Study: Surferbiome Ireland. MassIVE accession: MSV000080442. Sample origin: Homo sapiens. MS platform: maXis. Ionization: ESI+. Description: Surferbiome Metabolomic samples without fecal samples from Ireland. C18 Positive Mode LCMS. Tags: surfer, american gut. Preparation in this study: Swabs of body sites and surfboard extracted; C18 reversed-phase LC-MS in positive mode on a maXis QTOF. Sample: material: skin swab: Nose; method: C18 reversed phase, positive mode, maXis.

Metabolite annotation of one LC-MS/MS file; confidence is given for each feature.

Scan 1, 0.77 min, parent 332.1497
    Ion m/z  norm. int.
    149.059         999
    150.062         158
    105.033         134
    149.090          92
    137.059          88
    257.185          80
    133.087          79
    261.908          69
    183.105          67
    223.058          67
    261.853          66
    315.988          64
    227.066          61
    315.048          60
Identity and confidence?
Composition C18H22NO5+; not identified further.
Fragment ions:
105.033 C7H5O+
137.059 C8H9O2+
149.059 C9H9O2+

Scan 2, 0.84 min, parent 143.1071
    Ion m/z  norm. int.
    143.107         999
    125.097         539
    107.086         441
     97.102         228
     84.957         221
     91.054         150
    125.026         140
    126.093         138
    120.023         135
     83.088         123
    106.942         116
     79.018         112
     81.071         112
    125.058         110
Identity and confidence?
Composition C8H15O2+; not identified further.
Ranked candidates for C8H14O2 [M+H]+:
4,6-dimethyloxepan-2-one, CC1COC(=O)CC(C)C1, p=0.14
CCCC1CCCC(=O)O1, p=0.13
6,7-dimethyloxepan-2-one, CC1CCCC(=O)OC1C, p=0.06
gamma-Octanolactone, CCCCC1CCC(=O)O1, p=0.05
something else, p=0.62
Fragment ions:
81.071 C6H9+ (C2H6O2 lost)
91.054 C7H7+ (CH8O2 lost)
97.102 C7H13+ (CH2O2 lost)
107.086 C8H11+ (2 H2O lost)
125.097 C8H13O+ (H2O lost)
143.107 precursor

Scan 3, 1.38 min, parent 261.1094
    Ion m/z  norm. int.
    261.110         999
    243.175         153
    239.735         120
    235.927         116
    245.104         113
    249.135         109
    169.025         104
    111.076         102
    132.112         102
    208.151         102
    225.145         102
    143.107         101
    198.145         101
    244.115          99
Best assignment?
Unassigned.

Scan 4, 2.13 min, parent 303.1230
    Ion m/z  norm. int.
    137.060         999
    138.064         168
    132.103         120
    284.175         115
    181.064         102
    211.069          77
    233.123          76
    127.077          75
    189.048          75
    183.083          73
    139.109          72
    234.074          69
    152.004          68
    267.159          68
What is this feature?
Composition C17H19O5+; not identified further.
Fragment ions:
137.060 C8H9O2+
181.064 C13H9O+

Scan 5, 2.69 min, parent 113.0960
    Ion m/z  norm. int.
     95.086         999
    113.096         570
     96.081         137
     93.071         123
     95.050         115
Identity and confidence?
Composition C7H13O+; not identified further.
Fragment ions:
95.086 C7H11+ (H2O lost)
113.096 precursor

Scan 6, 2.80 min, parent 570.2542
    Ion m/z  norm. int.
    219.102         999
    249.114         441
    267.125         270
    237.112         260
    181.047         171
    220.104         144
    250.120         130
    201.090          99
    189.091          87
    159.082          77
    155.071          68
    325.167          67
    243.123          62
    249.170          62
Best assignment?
Composition C27H40NO12+; not identified further.
Fragment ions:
189.091 C12H13O2+
201.090 C13H13O2+
219.102 C13H15O3+
237.112 C13H17O4+
243.123 C12H19O5+
249.114 C14H17O4+
249.170 C12H25O5+
267.125 C17H17NO2+•

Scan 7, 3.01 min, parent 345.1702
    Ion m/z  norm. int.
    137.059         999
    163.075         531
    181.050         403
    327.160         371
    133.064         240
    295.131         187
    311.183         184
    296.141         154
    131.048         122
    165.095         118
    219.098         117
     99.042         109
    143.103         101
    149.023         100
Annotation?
Composition C20H25O5+; not identified further.
Ranked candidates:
Secoisolariciresinol, COc1cc(CC(CO)C(CO)Cc2ccc(O)c(OC)c2)ccc1O as [M+H-H2O]+, p=0.09
3,4-Divanillyltetrahydrofuran, COc1cc(CC2COCC2Cc2ccc(O)c(OC)c2)ccc1O as [M+H]+, p=0.07
something else, p=0.84
Fragment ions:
131.048 C9H7O+
133.064 C9H9O+
137.059 C8H9O2+
149.023 C8H5O3+
163.075 C10H11O2+
181.050 C9H9O4+
296.141 C19H20O3+•
327.160 C20H23O4+ (H2O lost)

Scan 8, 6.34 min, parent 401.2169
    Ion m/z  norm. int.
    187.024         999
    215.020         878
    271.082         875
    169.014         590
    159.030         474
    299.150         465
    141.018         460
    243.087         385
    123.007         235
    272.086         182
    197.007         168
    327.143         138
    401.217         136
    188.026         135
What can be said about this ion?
Ion C20H33O8+, likely [M+H]+ of C20H32O8; structure open.
Fragment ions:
141.018 C6H5O4+
159.030 C6H7O5+
169.014 C7H5O5+
187.024 C7H7O6+
215.020 C8H7O7+
243.087 C11H15O6+
271.082 C12H15O7+
299.150 C15H23O6+
327.143 C16H23O7+ (C4H10O lost)
401.217 precursor

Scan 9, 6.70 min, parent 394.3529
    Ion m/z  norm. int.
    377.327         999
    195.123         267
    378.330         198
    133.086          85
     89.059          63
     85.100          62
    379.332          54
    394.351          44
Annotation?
Ion C21H48NO5+, likely [M+NH4]+ of C21H44O5; structure open.
Ranked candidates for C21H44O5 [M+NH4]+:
2-[2-[2-(2-tridecoxyethoxy)ethoxy]ethoxy]ethanol, CCCCCCCCCCCCCOCCOCCOCCOCCO, p=0.24
2-[2-[2-[2-(11-methyldodecoxy)ethoxy]ethoxy]ethoxy]ethanol, CC(C)CCCCCCCCCCOCCOCCOCCOCCO, p=0.10
CCCCCCCCCC(C)CCOCCOCCOCCOCCO (in silico), p=0.03
something else, p=0.63
Fragment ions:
85.100 C6H13+
195.123 C8H19O5+
377.327 C21H45O5+ (NH3 lost)
394.351 precursor

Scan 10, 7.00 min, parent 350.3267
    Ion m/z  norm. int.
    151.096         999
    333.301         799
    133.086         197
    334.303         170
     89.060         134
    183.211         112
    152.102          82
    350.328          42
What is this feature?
Ion C19H44NO4+, likely [M+NH4]+ of C19H40O4; structure open. Likely class: Organooxygen compounds.
Ranked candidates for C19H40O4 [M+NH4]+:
2-[2-(2-tridecoxyethoxy)ethoxy]ethanol, CCCCCCCCCCCCCOCCOCCOCCO, p=0.50
something else, p=0.50
Fragment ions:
151.096 C6H15O4+
183.211 C13H27+
333.301 C19H41O4+ (NH3 lost)
350.328 precursor

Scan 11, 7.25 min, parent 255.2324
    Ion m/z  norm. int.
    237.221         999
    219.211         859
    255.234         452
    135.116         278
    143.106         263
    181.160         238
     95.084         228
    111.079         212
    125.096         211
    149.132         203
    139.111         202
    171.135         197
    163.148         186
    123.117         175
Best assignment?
Composition C16H31O2+; not identified further.
Fragment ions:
123.117 C9H15+
125.096 C8H13O+
135.116 C10H15+
139.111 C9H15O+
143.106 C8H15O2+
219.211 C16H27+ (2 H2O lost)
237.221 C16H29O+ (H2O lost)
255.234 precursor

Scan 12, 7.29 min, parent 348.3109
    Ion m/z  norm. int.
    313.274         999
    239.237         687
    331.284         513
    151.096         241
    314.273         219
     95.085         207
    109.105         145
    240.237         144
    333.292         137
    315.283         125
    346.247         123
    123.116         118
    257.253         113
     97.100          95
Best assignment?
Composition C19H42NO4+; not identified further.
Fragment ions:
95.085 C7H11+
123.116 C9H15+
151.096 C6H15O4+
239.237 C16H31O+
313.274 C19H37O3+ (H2O + NH3 lost)
331.284 C19H39O4+ (NH3 lost)

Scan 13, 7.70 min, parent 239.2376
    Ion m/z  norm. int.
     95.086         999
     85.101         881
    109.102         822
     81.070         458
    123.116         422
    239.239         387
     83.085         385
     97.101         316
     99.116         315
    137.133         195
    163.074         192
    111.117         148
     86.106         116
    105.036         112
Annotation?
Composition C16H31O+; not identified further.
Fragment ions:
81.070 C6H9+
83.085 C6H11+
85.101 C6H13+
95.086 C7H11+
97.101 C7H13+
109.102 C8H13+
111.117 C8H15+
123.116 C9H15+
137.133 C10H17+
239.239 precursor

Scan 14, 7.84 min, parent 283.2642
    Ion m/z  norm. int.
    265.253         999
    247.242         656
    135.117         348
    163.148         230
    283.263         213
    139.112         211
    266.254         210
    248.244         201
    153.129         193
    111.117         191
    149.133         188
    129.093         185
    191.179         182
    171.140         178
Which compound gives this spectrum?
Composition C18H35O2+; not identified further.
Fragment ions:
111.117 C8H15+
135.117 C10H15+
139.112 C9H15O+
149.133 C11H17+
247.242 C18H31+ (2 H2O lost)
265.253 C18H33O+ (H2O lost)
283.263 precursor
